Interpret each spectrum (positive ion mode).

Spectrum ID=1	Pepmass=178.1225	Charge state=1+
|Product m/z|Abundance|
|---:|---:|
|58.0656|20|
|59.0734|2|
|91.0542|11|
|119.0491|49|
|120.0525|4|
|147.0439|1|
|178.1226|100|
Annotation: The ion is C11H16NO+. Likely class: Benzene and substituted derivatives. It comes off at 183 s.
Structure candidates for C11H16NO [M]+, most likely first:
  (3-formylphenyl)methyl-trimethylazanium, C[N+](C)(C)Cc1cccc(C=O)c1, p=34%
  (2-formylphenyl)methyl-trimethylazanium, C[N+](C)(C)Cc1ccccc1C=O, p=27%
  trimethyl(phenacyl)azanium, C[N+](C)(C)CC(=O)c1ccccc1, p=16%
  (4-formylphenyl)methyl-trimethylazanium, C[N+](C)(C)Cc1ccc(C=O)cc1, p=4%
  something else, p=19%
Assigned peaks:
  m/z 58.0656 C3H8N+
  m/z 91.0542 C7H7+ loss of C4H9NO
  m/z 119.0491 C8H7O+ loss of C3H9N
  m/z 178.1226 C11H16NO+ precursor

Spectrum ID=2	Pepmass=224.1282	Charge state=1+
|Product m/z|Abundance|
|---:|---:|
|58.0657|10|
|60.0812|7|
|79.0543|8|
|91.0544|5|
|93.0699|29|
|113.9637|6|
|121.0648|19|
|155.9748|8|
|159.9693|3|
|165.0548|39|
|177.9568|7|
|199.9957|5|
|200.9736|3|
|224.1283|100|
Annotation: The ion is C12H18NO3+. It comes off at 127 s.
Assigned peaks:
  m/z 58.0657 C3H8N+
  m/z 60.0812 C3H10N+
  m/z 79.0543 C6H7+
  m/z 91.0544 C7H7+
  m/z 93.0699 C7H9+
  m/z 121.0648 C8H9O+
  m/z 165.0548 C9H9O3+ loss of C3H9N
  m/z 224.1283 C12H18NO3+ precursor

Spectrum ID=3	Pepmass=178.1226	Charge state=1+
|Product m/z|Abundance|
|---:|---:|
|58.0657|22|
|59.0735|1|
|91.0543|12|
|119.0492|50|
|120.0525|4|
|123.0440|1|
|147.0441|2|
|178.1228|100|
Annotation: The ion is C11H16NO+. Likely class: Benzene and substituted derivatives. It comes off at 172 s.
Structure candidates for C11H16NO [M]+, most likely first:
  (3-formylphenyl)methyl-trimethylazanium, C[N+](C)(C)Cc1cccc(C=O)c1, p=34%
  (2-formylphenyl)methyl-trimethylazanium, C[N+](C)(C)Cc1ccccc1C=O, p=27%
  trimethyl(phenacyl)azanium, C[N+](C)(C)CC(=O)c1ccccc1, p=16%
  (4-formylphenyl)methyl-trimethylazanium, C[N+](C)(C)Cc1ccc(C=O)cc1, p=4%
  something else, p=19%
Assigned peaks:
  m/z 58.0657 C3H8N+
  m/z 91.0543 C7H7+ loss of C4H9NO
  m/z 119.0492 C8H7O+ loss of C3H9N
  m/z 178.1228 C11H16NO+ precursor

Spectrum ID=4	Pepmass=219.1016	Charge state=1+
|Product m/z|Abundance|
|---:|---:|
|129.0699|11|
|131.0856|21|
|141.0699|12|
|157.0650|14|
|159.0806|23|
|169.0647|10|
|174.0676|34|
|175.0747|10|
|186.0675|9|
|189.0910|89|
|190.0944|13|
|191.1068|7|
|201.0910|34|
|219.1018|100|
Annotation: The ion is C13H15O3+. It comes off at 133 s.
Assigned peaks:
  m/z 129.0699 C10H9+ loss of C3H6O3
  m/z 131.0856 C10H11+ loss of C3H4O3
  m/z 141.0699 C11H9+ loss of C2H6O3
  m/z 157.0650 C11H9O+ loss of C2H6O2
  m/z 159.0806 C11H11O+ loss of C2H4O2
  m/z 169.0647 C12H9O+ loss of CH6O2
  m/z 174.0676 C11H10O2+•
  m/z 175.0747 C11H11O2+ loss of C2H4O
  m/z 189.0910 C12H13O2+ loss of CH2O
  m/z 191.1068 C12H15O2+ loss of CO
  m/z 201.0910 C13H13O2+ loss of H2O
  m/z 219.1018 C13H15O3+ precursor

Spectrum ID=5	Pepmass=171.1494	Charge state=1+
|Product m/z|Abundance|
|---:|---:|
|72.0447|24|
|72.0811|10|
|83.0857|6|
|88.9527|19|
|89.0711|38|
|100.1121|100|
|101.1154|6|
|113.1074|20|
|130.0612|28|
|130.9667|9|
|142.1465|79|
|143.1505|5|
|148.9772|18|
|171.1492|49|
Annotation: Likely formula C9H18N2O ([M+H]+, ion C9H19N2O+). It comes off at 194 s.
Assigned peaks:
  m/z 72.0447 C3H6NO+ loss of C6H13N
  m/z 72.0811 C4H10N+ loss of C5H9NO
  m/z 83.0857 C6H11+ loss of C3H8N2O
  m/z 89.0711 C3H9N2O+ loss of C6H10
  m/z 100.1121 C6H14N+ loss of C3H5NO
  m/z 113.1074 C6H13N2+ loss of C3H6O
  m/z 171.1492 C9H19N2O+ precursor

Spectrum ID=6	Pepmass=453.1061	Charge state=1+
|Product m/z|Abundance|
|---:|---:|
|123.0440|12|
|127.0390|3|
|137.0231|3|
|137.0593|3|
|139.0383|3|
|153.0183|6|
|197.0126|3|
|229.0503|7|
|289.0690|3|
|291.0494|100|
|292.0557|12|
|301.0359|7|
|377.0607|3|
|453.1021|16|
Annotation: Not annotated. It comes off at 126 s.

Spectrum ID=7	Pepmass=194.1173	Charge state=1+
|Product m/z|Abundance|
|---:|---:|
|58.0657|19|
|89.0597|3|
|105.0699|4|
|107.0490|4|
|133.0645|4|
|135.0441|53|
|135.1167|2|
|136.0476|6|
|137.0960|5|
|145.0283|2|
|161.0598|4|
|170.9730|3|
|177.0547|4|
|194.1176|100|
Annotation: The ion is C11H16NO2+. It comes off at 203 s.
Structure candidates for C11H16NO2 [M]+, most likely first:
  (4-carboxyphenyl)methyl-trimethylazanium, C[N+](C)(C)Cc1ccc(C(=O)O)cc1, p=15%
  something else, p=85%
Assigned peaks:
  m/z 58.0657 C3H8N+
  m/z 105.0699 C8H9+ loss of C3H7NO2
  m/z 107.0490 C7H7O+ loss of C4H9NO
  m/z 133.0645 C9H9O+ loss of C2H7NO
  m/z 135.0441 C8H7O2+ loss of C3H9N
  m/z 135.1167 C10H15+ loss of CHNO2
  m/z 137.0960 C9H13O+ loss of C2H3NO
  m/z 194.1176 C11H16NO2+ precursor

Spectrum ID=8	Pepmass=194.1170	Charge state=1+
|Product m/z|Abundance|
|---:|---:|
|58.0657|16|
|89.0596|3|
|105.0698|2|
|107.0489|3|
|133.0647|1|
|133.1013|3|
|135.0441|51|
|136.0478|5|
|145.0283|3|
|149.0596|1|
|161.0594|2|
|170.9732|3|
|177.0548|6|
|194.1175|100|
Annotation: The ion is C11H16NO2+. It comes off at 169 s.
Structure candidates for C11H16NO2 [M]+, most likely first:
  (4-carboxyphenyl)methyl-trimethylazanium, C[N+](C)(C)Cc1ccc(C(=O)O)cc1, p=15%
  something else, p=85%
Assigned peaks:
  m/z 58.0657 C3H8N+
  m/z 107.0489 C7H7O+ loss of C4H9NO
  m/z 133.1013 C10H13+ loss of CH3NO2
  m/z 135.0441 C8H7O2+ loss of C3H9N
  m/z 194.1175 C11H16NO2+ precursor

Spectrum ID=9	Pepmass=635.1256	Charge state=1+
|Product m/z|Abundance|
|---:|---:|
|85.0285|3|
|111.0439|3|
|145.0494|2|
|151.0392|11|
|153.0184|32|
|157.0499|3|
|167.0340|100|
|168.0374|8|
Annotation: The ion is C28H27O17+. It comes off at 154 s.
Assigned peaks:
  m/z 151.0392 C8H7O3+
  m/z 153.0184 C7H5O4+
  m/z 167.0340 C8H7O4+

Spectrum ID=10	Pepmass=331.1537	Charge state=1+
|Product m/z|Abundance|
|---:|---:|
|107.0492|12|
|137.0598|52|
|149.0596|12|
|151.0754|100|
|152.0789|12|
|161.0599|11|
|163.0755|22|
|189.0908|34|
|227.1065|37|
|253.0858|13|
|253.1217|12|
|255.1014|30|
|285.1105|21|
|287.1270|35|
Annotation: The ion is C19H23O5+. It comes off at 142 s.
Assigned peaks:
  m/z 107.0492 C7H7O+
  m/z 137.0598 C8H9O2+
  m/z 149.0596 C9H9O2+
  m/z 151.0754 C9H11O2+
  m/z 161.0599 C10H9O2+
  m/z 163.0755 C10H11O2+
  m/z 189.0908 C12H13O2+
  m/z 227.1065 C15H15O2+
  m/z 253.0858 C16H13O3+ loss of C3H10O2
  m/z 253.1217 C17H17O2+ loss of C2H6O3
  m/z 255.1014 C16H15O3+ loss of C3H8O2
  m/z 285.1105 C17H17O4+ loss of C2H6O
  m/z 287.1270 C17H19O4+ loss of C2H4O

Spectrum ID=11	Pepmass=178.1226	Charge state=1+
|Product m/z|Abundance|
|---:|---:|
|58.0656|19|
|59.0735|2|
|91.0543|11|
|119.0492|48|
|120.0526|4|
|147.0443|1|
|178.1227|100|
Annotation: The ion is C11H16NO+. Likely class: Benzene and substituted derivatives. It comes off at 204 s.
Structure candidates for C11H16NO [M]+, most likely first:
  (3-formylphenyl)methyl-trimethylazanium, C[N+](C)(C)Cc1cccc(C=O)c1, p=34%
  (2-formylphenyl)methyl-trimethylazanium, C[N+](C)(C)Cc1ccccc1C=O, p=27%
  trimethyl(phenacyl)azanium, C[N+](C)(C)CC(=O)c1ccccc1, p=16%
  (4-formylphenyl)methyl-trimethylazanium, C[N+](C)(C)Cc1ccc(C=O)cc1, p=4%
  something else, p=19%
Assigned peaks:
  m/z 58.0656 C3H8N+
  m/z 91.0543 C7H7+ loss of C4H9NO
  m/z 119.0492 C8H7O+ loss of C3H9N
  m/z 178.1227 C11H16NO+ precursor

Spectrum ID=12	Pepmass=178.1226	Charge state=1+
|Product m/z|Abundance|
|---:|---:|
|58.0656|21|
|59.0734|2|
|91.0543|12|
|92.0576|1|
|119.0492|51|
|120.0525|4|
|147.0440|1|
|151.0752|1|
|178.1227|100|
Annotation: The ion is C11H16NO+. Likely class: Benzene and substituted derivatives. It comes off at 150 s.
Structure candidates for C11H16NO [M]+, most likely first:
  (3-formylphenyl)methyl-trimethylazanium, C[N+](C)(C)Cc1cccc(C=O)c1, p=34%
  (2-formylphenyl)methyl-trimethylazanium, C[N+](C)(C)Cc1ccccc1C=O, p=27%
  trimethyl(phenacyl)azanium, C[N+](C)(C)CC(=O)c1ccccc1, p=16%
  (4-formylphenyl)methyl-trimethylazanium, C[N+](C)(C)Cc1ccc(C=O)cc1, p=4%
  something else, p=19%
Assigned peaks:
  m/z 58.0656 C3H8N+
  m/z 91.0543 C7H7+ loss of C4H9NO
  m/z 119.0492 C8H7O+ loss of C3H9N
  m/z 178.1227 C11H16NO+ precursor

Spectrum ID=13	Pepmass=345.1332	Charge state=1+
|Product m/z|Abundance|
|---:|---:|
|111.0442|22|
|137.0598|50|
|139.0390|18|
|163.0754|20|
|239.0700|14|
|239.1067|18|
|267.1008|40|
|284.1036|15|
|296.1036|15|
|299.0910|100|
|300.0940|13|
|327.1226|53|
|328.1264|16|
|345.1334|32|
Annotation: Likely formula C19H20O6 ([M+H]+, ion C19H21O6+). Likely class: 2-arylbenzofuran flavonoids. It comes off at 191 s.
Assigned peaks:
  m/z 111.0442 C6H7O2+
  m/z 137.0598 C8H9O2+
  m/z 139.0390 C7H7O3+
  m/z 163.0754 C10H11O2+
  m/z 239.0700 C15H11O3+
  m/z 239.1067 C16H15O2+
  m/z 267.1008 C17H15O3+ loss of C2H6O3
  m/z 284.1036 C17H16O4+•
  m/z 296.1036 C18H16O4+•
  m/z 299.0910 C17H15O5+ loss of C2H6O
  m/z 327.1226 C19H19O5+ loss of H2O
  m/z 345.1334 C19H21O6+ precursor

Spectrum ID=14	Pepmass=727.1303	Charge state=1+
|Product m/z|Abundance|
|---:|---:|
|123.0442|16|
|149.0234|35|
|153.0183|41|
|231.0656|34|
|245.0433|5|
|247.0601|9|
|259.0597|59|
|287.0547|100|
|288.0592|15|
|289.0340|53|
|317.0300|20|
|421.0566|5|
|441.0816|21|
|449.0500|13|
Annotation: Unassigned. It comes off at 172 s.

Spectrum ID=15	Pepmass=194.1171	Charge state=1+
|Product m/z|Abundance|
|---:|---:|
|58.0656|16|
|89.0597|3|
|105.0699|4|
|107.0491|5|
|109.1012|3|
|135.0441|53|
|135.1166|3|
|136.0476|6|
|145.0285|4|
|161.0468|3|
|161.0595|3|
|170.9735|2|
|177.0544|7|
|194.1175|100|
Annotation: The ion is C11H16NO2+. It comes off at 182 s.
Structure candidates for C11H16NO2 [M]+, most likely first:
  (4-carboxyphenyl)methyl-trimethylazanium, C[N+](C)(C)Cc1ccc(C(=O)O)cc1, p=15%
  something else, p=85%
Assigned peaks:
  m/z 58.0656 C3H8N+
  m/z 105.0699 C8H9+ loss of C3H7NO2
  m/z 107.0491 C7H7O+ loss of C4H9NO
  m/z 109.1012 C8H13+ loss of C3H3NO2
  m/z 135.0441 C8H7O2+ loss of C3H9N
  m/z 135.1166 C10H15+ loss of CHNO2
  m/z 194.1175 C11H16NO2+ precursor

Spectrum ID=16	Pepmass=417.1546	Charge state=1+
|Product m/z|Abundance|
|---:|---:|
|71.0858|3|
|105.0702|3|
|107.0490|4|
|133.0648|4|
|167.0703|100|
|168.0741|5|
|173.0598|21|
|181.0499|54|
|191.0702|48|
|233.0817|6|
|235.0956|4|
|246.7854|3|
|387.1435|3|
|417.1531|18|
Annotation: The ion is C22H25O8+. Likely class: Furanoid lignans. It comes off at 216 s.
Assigned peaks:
  m/z 107.0490 C7H7O+
  m/z 167.0703 C9H11O3+
  m/z 173.0598 C11H9O2+
  m/z 181.0499 C9H9O4+
  m/z 191.0702 C11H11O3+
  m/z 233.0817 C13H13O4+
  m/z 235.0956 C13H15O4+
  m/z 417.1531 C22H25O8+ precursor

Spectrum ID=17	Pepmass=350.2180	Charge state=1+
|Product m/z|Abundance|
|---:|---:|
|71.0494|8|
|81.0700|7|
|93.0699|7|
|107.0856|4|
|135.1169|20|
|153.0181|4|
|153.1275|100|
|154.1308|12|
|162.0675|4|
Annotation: Likely formula C16H28O7 ([M+NH4]+, ion C16H32NO7+). It comes off at 157 s.
Assigned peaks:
  m/z 71.0494 C4H7O+
  m/z 81.0700 C6H9+
  m/z 93.0699 C7H9+
  m/z 107.0856 C8H11+
  m/z 135.1169 C10H15+
  m/z 153.0181 C7H5O4+
  m/z 153.1275 C10H17O+

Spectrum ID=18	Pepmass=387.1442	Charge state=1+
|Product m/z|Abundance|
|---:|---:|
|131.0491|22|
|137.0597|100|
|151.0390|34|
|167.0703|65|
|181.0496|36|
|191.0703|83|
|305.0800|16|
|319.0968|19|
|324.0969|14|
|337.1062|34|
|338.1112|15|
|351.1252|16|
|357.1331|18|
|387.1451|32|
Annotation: The ion is C21H23O7+. It comes off at 211 s.
Assigned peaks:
  m/z 131.0491 C9H7O+
  m/z 137.0597 C8H9O2+
  m/z 151.0390 C8H7O3+
  m/z 167.0703 C9H11O3+
  m/z 181.0496 C9H9O4+
  m/z 191.0703 C11H11O3+
  m/z 305.0800 C19H13O4+ loss of C2H10O3
  m/z 319.0968 C20H15O4+ loss of CH8O3
  m/z 337.1062 C20H17O5+ loss of CH6O2
  m/z 357.1331 C20H21O6+ loss of CH2O
  m/z 387.1451 C21H23O7+ precursor

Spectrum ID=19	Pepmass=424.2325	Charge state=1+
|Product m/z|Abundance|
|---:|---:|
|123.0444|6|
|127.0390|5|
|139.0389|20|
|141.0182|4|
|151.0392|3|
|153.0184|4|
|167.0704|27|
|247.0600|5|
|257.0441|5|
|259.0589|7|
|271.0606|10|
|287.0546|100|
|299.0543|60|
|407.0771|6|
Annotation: No annotation. It comes off at 150 s.

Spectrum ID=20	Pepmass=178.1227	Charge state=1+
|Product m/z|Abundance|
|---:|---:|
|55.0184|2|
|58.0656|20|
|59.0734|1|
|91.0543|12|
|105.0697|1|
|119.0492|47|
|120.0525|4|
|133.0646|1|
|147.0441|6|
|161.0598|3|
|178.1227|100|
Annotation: The ion is C11H16NO+. Likely class: Benzene and substituted derivatives. It comes off at 161 s.
Structure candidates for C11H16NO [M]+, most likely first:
  (3-formylphenyl)methyl-trimethylazanium, C[N+](C)(C)Cc1cccc(C=O)c1, p=34%
  (2-formylphenyl)methyl-trimethylazanium, C[N+](C)(C)Cc1ccccc1C=O, p=27%
  trimethyl(phenacyl)azanium, C[N+](C)(C)CC(=O)c1ccccc1, p=16%
  (4-formylphenyl)methyl-trimethylazanium, C[N+](C)(C)Cc1ccc(C=O)cc1, p=4%
  something else, p=19%
Assigned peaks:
  m/z 58.0656 C3H8N+
  m/z 91.0543 C7H7+ loss of C4H9NO
  m/z 119.0492 C8H7O+ loss of C3H9N
  m/z 178.1227 C11H16NO+ precursor

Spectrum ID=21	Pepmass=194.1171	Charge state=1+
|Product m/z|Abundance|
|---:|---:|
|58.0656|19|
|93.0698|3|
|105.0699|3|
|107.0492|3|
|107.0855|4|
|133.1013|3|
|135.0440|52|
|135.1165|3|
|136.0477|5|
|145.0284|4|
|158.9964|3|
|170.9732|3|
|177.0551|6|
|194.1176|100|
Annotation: The ion is C11H16NO2+. It comes off at 155 s.
Structure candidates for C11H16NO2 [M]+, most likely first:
  (4-carboxyphenyl)methyl-trimethylazanium, C[N+](C)(C)Cc1ccc(C(=O)O)cc1, p=15%
  something else, p=85%
Assigned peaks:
  m/z 58.0656 C3H8N+
  m/z 93.0698 C7H9+
  m/z 105.0699 C8H9+ loss of C3H7NO2
  m/z 107.0492 C7H7O+ loss of C4H9NO
  m/z 107.0855 C8H11+ loss of C3H5NO2
  m/z 133.1013 C10H13+ loss of CH3NO2
  m/z 135.0440 C8H7O2+ loss of C3H9N
  m/z 135.1165 C10H15+ loss of CHNO2
  m/z 194.1176 C11H16NO2+ precursor

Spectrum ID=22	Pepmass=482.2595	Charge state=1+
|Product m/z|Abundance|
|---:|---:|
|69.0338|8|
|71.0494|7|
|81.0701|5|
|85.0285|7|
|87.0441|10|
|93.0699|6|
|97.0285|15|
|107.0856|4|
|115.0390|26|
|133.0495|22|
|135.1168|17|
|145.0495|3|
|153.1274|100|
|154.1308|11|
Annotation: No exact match. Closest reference: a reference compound, CC(O)C=CC1C(C)CC(OC2OC(COC3OCC(O)(CO)C3O)C(O)C(O)C2O)CC1(C)C ([M+NH4]+ 524.3065), shifted by -42.0470 (-C3H6). Formula C21H36O11, [M+NH4]+. Treat the relationship as a lead only. It comes off at 152 s.
Assigned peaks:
  m/z 69.0338 C4H5O+
  m/z 81.0701 C6H9+
  m/z 85.0285 C4H5O2+
  m/z 87.0441 C4H7O2+
  m/z 93.0699 C7H9+
  m/z 97.0285 C5H5O2+
  m/z 107.0856 C8H11+
  m/z 115.0390 C5H7O3+
  m/z 133.0495 C5H9O4+
  m/z 135.1168 C10H15+
  m/z 145.0495 C6H9O4+
  m/z 153.1274 C10H17O+

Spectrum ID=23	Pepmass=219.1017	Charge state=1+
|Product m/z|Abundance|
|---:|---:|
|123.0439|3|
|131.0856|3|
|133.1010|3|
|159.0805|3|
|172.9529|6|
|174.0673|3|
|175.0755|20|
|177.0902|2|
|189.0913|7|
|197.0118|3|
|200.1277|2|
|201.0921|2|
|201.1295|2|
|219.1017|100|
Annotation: The ion is C13H15O3+. It comes off at 165 s.
Assigned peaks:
  m/z 123.0439 C7H7O2+ loss of C6H8O
  m/z 131.0856 C10H11+ loss of C3H4O3
  m/z 133.1010 C10H13+ loss of C3H2O3
  m/z 159.0805 C11H11O+ loss of C2H4O2
  m/z 174.0673 C11H10O2+•
  m/z 175.0755 C11H11O2+ loss of C2H4O
  m/z 177.0902 C11H13O2+ loss of C2H2O
  m/z 189.0913 C12H13O2+ loss of CH2O
  m/z 201.0921 C13H13O2+ loss of H2O
  m/z 219.1017 C13H15O3+ precursor

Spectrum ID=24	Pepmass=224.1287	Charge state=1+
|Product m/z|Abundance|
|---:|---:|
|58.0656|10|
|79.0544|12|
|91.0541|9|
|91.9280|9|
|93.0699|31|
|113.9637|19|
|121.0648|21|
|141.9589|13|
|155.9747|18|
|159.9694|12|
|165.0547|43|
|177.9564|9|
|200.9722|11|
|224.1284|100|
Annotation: The ion is C12H18NO3+. It comes off at 189 s.
Assigned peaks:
  m/z 58.0656 C3H8N+
  m/z 79.0544 C6H7+
  m/z 91.0541 C7H7+
  m/z 93.0699 C7H9+
  m/z 121.0648 C8H9O+
  m/z 165.0547 C9H9O3+ loss of C3H9N
  m/z 224.1284 C12H18NO3+ precursor

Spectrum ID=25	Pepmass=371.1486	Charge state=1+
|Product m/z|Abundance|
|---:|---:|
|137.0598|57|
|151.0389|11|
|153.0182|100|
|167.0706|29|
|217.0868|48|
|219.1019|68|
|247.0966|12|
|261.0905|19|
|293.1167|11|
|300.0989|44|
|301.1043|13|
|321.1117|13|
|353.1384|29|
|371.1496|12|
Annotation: The ion is C21H23O6+. It comes off at 198 s.
Assigned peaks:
  m/z 137.0598 C8H9O2+
  m/z 151.0389 C8H7O3+
  m/z 153.0182 C7H5O4+
  m/z 167.0706 C9H11O3+
  m/z 217.0868 C13H13O3+
  m/z 219.1019 C13H15O3+
  m/z 247.0966 C14H15O4+
  m/z 261.0905 C18H13O2+
  m/z 293.1167 C19H17O3+ loss of C2H6O3
  m/z 300.0989 C17H16O5+•
  m/z 321.1117 C20H17O4+ loss of CH6O2
  m/z 353.1384 C21H21O5+ loss of H2O
  m/z 371.1496 C21H23O6+ precursor

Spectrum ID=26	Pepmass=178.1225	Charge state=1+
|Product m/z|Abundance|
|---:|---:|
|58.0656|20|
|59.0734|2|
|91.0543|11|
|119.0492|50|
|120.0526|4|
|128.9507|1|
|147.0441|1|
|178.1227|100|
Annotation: The ion is C11H16NO+. Likely class: Benzene and substituted derivatives. It comes off at 129 s.
Structure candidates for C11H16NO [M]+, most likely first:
  (3-formylphenyl)methyl-trimethylazanium, C[N+](C)(C)Cc1cccc(C=O)c1, p=34%
  (2-formylphenyl)methyl-trimethylazanium, C[N+](C)(C)Cc1ccccc1C=O, p=27%
  trimethyl(phenacyl)azanium, C[N+](C)(C)CC(=O)c1ccccc1, p=16%
  (4-formylphenyl)methyl-trimethylazanium, C[N+](C)(C)Cc1ccc(C=O)cc1, p=4%
  something else, p=19%
Assigned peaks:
  m/z 58.0656 C3H8N+
  m/z 91.0543 C7H7+ loss of C4H9NO
  m/z 119.0492 C8H7O+ loss of C3H9N
  m/z 178.1227 C11H16NO+ precursor

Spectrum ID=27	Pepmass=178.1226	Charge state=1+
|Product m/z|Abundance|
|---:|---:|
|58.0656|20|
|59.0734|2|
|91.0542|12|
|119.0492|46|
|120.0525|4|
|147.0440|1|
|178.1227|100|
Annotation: The ion is C11H16NO+. Likely class: Benzene and substituted derivatives. It comes off at 193 s.
Structure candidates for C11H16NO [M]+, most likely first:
  (3-formylphenyl)methyl-trimethylazanium, C[N+](C)(C)Cc1cccc(C=O)c1, p=34%
  (2-formylphenyl)methyl-trimethylazanium, C[N+](C)(C)Cc1ccccc1C=O, p=27%
  trimethyl(phenacyl)azanium, C[N+](C)(C)CC(=O)c1ccccc1, p=16%
  (4-formylphenyl)methyl-trimethylazanium, C[N+](C)(C)Cc1ccc(C=O)cc1, p=4%
  something else, p=19%
Assigned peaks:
  m/z 58.0656 C3H8N+
  m/z 91.0542 C7H7+ loss of C4H9NO
  m/z 119.0492 C8H7O+ loss of C3H9N
  m/z 178.1227 C11H16NO+ precursor

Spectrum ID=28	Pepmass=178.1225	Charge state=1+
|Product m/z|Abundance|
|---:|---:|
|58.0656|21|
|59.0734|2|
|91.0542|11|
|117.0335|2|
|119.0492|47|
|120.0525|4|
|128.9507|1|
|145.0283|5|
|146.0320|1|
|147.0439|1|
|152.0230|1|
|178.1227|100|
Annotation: The ion is C11H16NO+. Likely class: Benzene and substituted derivatives. It comes off at 140 s.
Structure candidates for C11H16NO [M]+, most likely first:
  (3-formylphenyl)methyl-trimethylazanium, C[N+](C)(C)Cc1cccc(C=O)c1, p=34%
  (2-formylphenyl)methyl-trimethylazanium, C[N+](C)(C)Cc1ccccc1C=O, p=27%
  trimethyl(phenacyl)azanium, C[N+](C)(C)CC(=O)c1ccccc1, p=16%
  (4-formylphenyl)methyl-trimethylazanium, C[N+](C)(C)Cc1ccc(C=O)cc1, p=4%
  something else, p=19%
Assigned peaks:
  m/z 58.0656 C3H8N+
  m/z 91.0542 C7H7+ loss of C4H9NO
  m/z 119.0492 C8H7O+ loss of C3H9N
  m/z 178.1227 C11H16NO+ precursor

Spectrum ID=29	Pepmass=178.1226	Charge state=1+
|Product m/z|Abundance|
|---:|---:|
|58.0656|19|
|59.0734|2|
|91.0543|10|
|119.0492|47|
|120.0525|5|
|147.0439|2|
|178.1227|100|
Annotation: The ion is C11H16NO+. Likely class: Benzene and substituted derivatives. It comes off at 215 s.
Structure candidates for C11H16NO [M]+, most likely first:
  (3-formylphenyl)methyl-trimethylazanium, C[N+](C)(C)Cc1cccc(C=O)c1, p=34%
  (2-formylphenyl)methyl-trimethylazanium, C[N+](C)(C)Cc1ccccc1C=O, p=27%
  trimethyl(phenacyl)azanium, C[N+](C)(C)CC(=O)c1ccccc1, p=16%
  (4-formylphenyl)methyl-trimethylazanium, C[N+](C)(C)Cc1ccc(C=O)cc1, p=4%
  something else, p=19%
Assigned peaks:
  m/z 58.0656 C3H8N+
  m/z 91.0543 C7H7+ loss of C4H9NO
  m/z 119.0492 C8H7O+ loss of C3H9N
  m/z 178.1227 C11H16NO+ precursor

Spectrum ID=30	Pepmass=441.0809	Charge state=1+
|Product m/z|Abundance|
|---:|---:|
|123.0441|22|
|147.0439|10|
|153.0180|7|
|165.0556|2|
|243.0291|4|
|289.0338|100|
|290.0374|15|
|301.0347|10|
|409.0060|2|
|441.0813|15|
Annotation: Likely formula C22H16O10 ([M+H]+, ion C22H17O10+). Likely class: Flavonoids. It comes off at 170 s.
Structure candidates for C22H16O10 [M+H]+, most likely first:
  O=c1oc2cc(O)c3c(c2c2c(O)c(O)c(O)cc12)OC(c1ccc(O)c(O)c1)C(O)C3 (in silico), p=9%
  O=c1oc2c(O)c(O)c3c(c2c2cc(O)c(O)cc12)OC(c1ccc(O)c(O)c1)C(O)C3 (in silico), p=3%
  something else, p=88%
Assigned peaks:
  m/z 123.0441 C7H7O2+
  m/z 147.0439 C9H7O2+
  m/z 153.0180 C7H5O4+
  m/z 289.0338 C14H9O7+
  m/z 301.0347 C15H9O7+
  m/z 441.0813 C22H17O10+ precursor

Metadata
Sample origin: Mus musculus
MS platform: Q Exactive
Study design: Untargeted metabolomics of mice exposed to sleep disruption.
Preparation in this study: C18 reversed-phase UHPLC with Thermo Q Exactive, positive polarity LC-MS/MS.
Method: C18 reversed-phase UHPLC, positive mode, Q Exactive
Treatment: sleep disruption (group not specified)
Strain: C57BL/6N
Dataset: ONR MouseStudy
